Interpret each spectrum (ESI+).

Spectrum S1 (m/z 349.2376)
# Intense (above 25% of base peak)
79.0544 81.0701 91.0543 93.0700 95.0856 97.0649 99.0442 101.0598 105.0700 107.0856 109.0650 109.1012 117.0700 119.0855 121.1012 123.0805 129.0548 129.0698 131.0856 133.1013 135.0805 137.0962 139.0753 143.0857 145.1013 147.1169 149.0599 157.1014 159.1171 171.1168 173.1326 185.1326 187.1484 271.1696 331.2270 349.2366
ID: Best ion formula, uncertain: C21H33O4+. (p = 0.61). RT = 9.7 min.
Peak assignments: 79.0544 = C6H7+; 81.0701 = C6H9+; 91.0543 = C7H7+; 93.0700 = C7H9+; 95.0856 = C7H11+; 97.0649 = C6H9O+; 99.0442 = C5H7O2+; 101.0598 = C5H9O2+; 105.0700 = C8H9+; 107.0856 = C8H11+; 109.0650 = C7H9O+; 109.1012 = C8H13+; 117.0700 = C9H9+; 119.0855 = C9H11+; 129.0548 = C6H9O3+; 129.0698 = C10H9+; 131.0856 = C10H11+; 135.0805 = C9H11O+; 139.0753 = C8H11O2+; 143.0857 = C11H11+; 145.1013 = C11H13+; 147.1169 = C11H15+; 149.0599 = C9H9O2+; 157.1014 = C12H13+; 159.1171 = C12H15+; 171.1168 = C13H15+; 173.1326 = C13H17+; 185.1326 = C14H17+; 187.1484 = C14H19+; 271.1696 = C18H23O2+; 331.2270 = C21H31O3+; 349.2366 = C21H33O4+ (precursor)

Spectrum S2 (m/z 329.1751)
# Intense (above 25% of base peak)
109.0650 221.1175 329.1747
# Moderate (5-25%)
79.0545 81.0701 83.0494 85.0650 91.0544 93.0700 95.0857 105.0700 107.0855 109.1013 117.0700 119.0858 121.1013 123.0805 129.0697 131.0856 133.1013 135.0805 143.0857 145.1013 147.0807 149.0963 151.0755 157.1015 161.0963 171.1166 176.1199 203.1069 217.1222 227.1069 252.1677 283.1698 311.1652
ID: The ion is C20H25O4+. (p = 1.00). RT = 9.7 min.
Peak assignments: 79.0545 = C6H7+; 81.0701 = C6H9+; 83.0494 = C5H7O+; 85.0650 = C5H9O+; 91.0544 = C7H7+; 93.0700 = C7H9+; 95.0857 = C7H11+; 105.0700 = C8H9+; 107.0855 = C8H11+; 109.0650 = C7H9O+; 109.1013 = C8H13+; 117.0700 = C9H9+; 119.0858 = C9H11+; 129.0697 = C10H9+; 131.0856 = C10H11+; 135.0805 = C9H11O+; 143.0857 = C11H11+; 145.1013 = C11H13+; 147.0807 = C10H11O+; 149.0963 = C10H13O+; 151.0755 = C9H11O2+; 157.1015 = C12H13+; 161.0963 = C11H13O+; 171.1166 = C13H15+; 203.1069 = C13H15O2+; 217.1222 = C14H17O2+; 221.1175 = C13H17O3+; 227.1069 = C15H15O2+; 283.1698 = C19H23O2+; 311.1652 = C20H23O3+; 329.1747 = C20H25O4+ (precursor)

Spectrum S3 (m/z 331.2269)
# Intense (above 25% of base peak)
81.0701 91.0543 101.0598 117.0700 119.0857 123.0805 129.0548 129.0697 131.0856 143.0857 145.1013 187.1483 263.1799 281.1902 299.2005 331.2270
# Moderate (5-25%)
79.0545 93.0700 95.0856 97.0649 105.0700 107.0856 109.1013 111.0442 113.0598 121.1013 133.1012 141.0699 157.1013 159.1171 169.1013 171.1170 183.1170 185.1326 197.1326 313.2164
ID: The ion is C21H31O3+. (p = 1.00). RT = 9.6 min.
Peak assignments: 79.0545 = C6H7+; 81.0701 = C6H9+; 91.0543 = C7H7+; 93.0700 = C7H9+; 95.0856 = C7H11+; 97.0649 = C6H9O+; 101.0598 = C5H9O2+; 105.0700 = C8H9+; 107.0856 = C8H11+; 109.1013 = C8H13+; 111.0442 = C6H7O2+; 113.0598 = C6H9O2+; 117.0700 = C9H9+; 119.0857 = C9H11+; 129.0548 = C6H9O3+; 129.0697 = C10H9+; 131.0856 = C10H11+; 141.0699 = C11H9+; 143.0857 = C11H11+; 145.1013 = C11H13+; 157.1013 = C12H13+; 159.1171 = C12H15+; 169.1013 = C13H13+; 171.1170 = C13H15+; 183.1170 = C14H15+; 185.1326 = C14H17+; 187.1483 = C14H19+; 197.1326 = C15H17+; 263.1799 = C20H23+; 281.1902 = C20H25O+; 299.2005 = C20H27O2+; 313.2164 = C21H29O2+; 331.2270 = C21H31O3+ (precursor)

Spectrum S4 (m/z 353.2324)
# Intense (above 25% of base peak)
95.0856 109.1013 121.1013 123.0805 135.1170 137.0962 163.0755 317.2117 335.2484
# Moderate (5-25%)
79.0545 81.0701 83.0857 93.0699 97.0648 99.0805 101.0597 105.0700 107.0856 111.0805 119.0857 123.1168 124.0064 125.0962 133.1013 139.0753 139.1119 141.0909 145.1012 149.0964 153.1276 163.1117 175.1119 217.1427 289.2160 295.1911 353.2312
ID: Likely formula C20H32O5 ([M+H]+, ion C20H33O5+). (p = 0.83). RT = 9.6 min.
Peak assignments: 79.0545 = C6H7+; 81.0701 = C6H9+; 83.0857 = C6H11+; 93.0699 = C7H9+; 95.0856 = C7H11+; 97.0648 = C6H9O+; 99.0805 = C6H11O+; 101.0597 = C5H9O2+; 105.0700 = C8H9+; 107.0856 = C8H11+; 109.1013 = C8H13+; 111.0805 = C7H11O+; 119.0857 = C9H11+; 123.1168 = C9H15+; 125.0962 = C8H13O+; 135.1170 = C10H15+; 139.0753 = C8H11O2+; 139.1119 = C9H15O+; 141.0909 = C8H13O2+; 145.1012 = C11H13+; 149.0964 = C10H13O+; 153.1276 = C10H17O+; 163.0755 = C10H11O2+; 163.1117 = C11H15O+; 175.1119 = C12H15O+; 217.1427 = C11H21O4+; 289.2160 = C19H29O2+; 295.1911 = C17H27O4+; 317.2117 = C20H29O3+; 353.2312 = C20H33O5+ (precursor)
Chance of each structure for C20H32O5 [M+H]+: Neorustmicin D, CCC1OC(=O)C(C)C(O)C(=O)CC(C)=CC(C)C(O)C(C)=CC1C: 6%; none of these: 94%

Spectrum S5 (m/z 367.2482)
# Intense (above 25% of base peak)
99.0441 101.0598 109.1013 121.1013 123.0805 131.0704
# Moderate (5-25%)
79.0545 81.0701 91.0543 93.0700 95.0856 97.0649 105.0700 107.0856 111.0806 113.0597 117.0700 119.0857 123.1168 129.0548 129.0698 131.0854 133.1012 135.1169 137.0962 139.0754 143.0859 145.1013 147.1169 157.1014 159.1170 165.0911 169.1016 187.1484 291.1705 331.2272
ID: Likely formula C21H34O5 ([M+H]+, ion C21H35O5+). (p = 0.84). RT = 9.6 min.
Peak assignments: 79.0545 = C6H7+; 81.0701 = C6H9+; 91.0543 = C7H7+; 93.0700 = C7H9+; 95.0856 = C7H11+; 97.0649 = C6H9O+; 99.0441 = C5H7O2+; 101.0598 = C5H9O2+; 105.0700 = C8H9+; 107.0856 = C8H11+; 109.1013 = C8H13+; 111.0806 = C7H11O+; 113.0597 = C6H9O2+; 117.0700 = C9H9+; 119.0857 = C9H11+; 123.1168 = C9H15+; 129.0548 = C6H9O3+; 129.0698 = C10H9+; 131.0704 = C6H11O3+; 131.0854 = C10H11+; 135.1169 = C10H15+; 139.0754 = C8H11O2+; 143.0859 = C11H11+; 145.1013 = C11H13+; 147.1169 = C11H15+; 157.1014 = C12H13+; 159.1170 = C12H15+; 165.0911 = C10H13O2+; 169.1016 = C13H13+; 187.1484 = C14H19+; 331.2272 = C21H31O3+

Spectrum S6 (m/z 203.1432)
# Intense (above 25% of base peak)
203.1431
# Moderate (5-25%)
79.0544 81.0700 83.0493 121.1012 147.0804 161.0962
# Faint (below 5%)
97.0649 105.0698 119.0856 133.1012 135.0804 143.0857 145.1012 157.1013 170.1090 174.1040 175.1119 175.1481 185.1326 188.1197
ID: The ion is C14H19O+. (p = 1.00). RT = 9.8 min.
Peak assignments: 79.0544 = C6H7+; 81.0700 = C6H9+; 83.0493 = C5H7O+; 119.0856 = C9H11+; 135.0804 = C9H11O+; 145.1012 = C11H13+; 147.0804 = C10H11O+; 157.1013 = C12H13+; 161.0962 = C11H13O+; 170.1090 = C13H14+•; 175.1119 = C12H15O+; 175.1481 = C13H19+; 185.1326 = C14H17+; 203.1431 = C14H19O+ (precursor)

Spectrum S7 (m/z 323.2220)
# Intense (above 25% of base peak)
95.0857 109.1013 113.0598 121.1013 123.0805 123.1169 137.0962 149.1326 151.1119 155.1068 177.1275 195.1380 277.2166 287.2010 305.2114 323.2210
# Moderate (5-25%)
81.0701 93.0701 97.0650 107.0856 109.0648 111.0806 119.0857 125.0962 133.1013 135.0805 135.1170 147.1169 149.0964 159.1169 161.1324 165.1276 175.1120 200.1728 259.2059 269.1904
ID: The ion is C19H31O4+. (p = 0.99). RT = 9.7 min.
Peak assignments: 81.0701 = C6H9+; 93.0701 = C7H9+; 95.0857 = C7H11+; 97.0650 = C6H9O+; 107.0856 = C8H11+; 109.0648 = C7H9O+; 109.1013 = C8H13+; 111.0806 = C7H11O+; 113.0598 = C6H9O2+; 119.0857 = C9H11+; 123.1169 = C9H15+; 125.0962 = C8H13O+; 135.0805 = C9H11O+; 135.1170 = C10H15+; 147.1169 = C11H15+; 149.0964 = C10H13O+; 149.1326 = C11H17+; 151.1119 = C10H15O+; 155.1068 = C9H15O2+; 159.1169 = C12H15+; 161.1324 = C12H17+; 165.1276 = C11H17O+; 175.1120 = C12H15O+; 177.1275 = C12H17O+; 195.1380 = C12H19O2+; 259.2059 = C18H27O+; 269.1904 = C19H25O+; 277.2166 = C18H29O2+; 287.2010 = C19H27O2+; 305.2114 = C19H29O3+; 323.2210 = C19H31O4+ (precursor)

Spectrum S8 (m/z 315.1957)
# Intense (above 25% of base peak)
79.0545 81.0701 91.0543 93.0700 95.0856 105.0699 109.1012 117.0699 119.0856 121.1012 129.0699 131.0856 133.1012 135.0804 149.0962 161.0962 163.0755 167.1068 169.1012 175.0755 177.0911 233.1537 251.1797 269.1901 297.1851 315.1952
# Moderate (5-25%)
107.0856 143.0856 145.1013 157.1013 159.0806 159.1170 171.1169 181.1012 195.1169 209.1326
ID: The ion is C20H27O3+. (p = 1.00). RT = 9.7 min.
Peak assignments: 79.0545 = C6H7+; 81.0701 = C6H9+; 91.0543 = C7H7+; 93.0700 = C7H9+; 95.0856 = C7H11+; 105.0699 = C8H9+; 107.0856 = C8H11+; 109.1012 = C8H13+; 117.0699 = C9H9+; 119.0856 = C9H11+; 129.0699 = C10H9+; 131.0856 = C10H11+; 135.0804 = C9H11O+; 143.0856 = C11H11+; 145.1013 = C11H13+; 149.0962 = C10H13O+; 157.1013 = C12H13+; 159.0806 = C11H11O+; 159.1170 = C12H15+; 161.0962 = C11H13O+; 163.0755 = C10H11O2+; 167.1068 = C10H15O2+; 169.1012 = C13H13+; 171.1169 = C13H15+; 175.0755 = C11H11O2+; 177.0911 = C11H13O2+; 181.1012 = C14H13+; 195.1169 = C15H15+; 209.1326 = C16H17+; 233.1537 = C15H21O2+; 251.1797 = C19H23+; 269.1901 = C19H25O+; 297.1851 = C20H25O2+; 315.1952 = C20H27O3+ (precursor)

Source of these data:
Species: Pseudo-nitzschia cuspidata
Acquired on: Q Exactive
Treatment: jasmonic acid
Method: Q Exactive
Dataset: 220420 PcuspJA EnvMetabOrbi
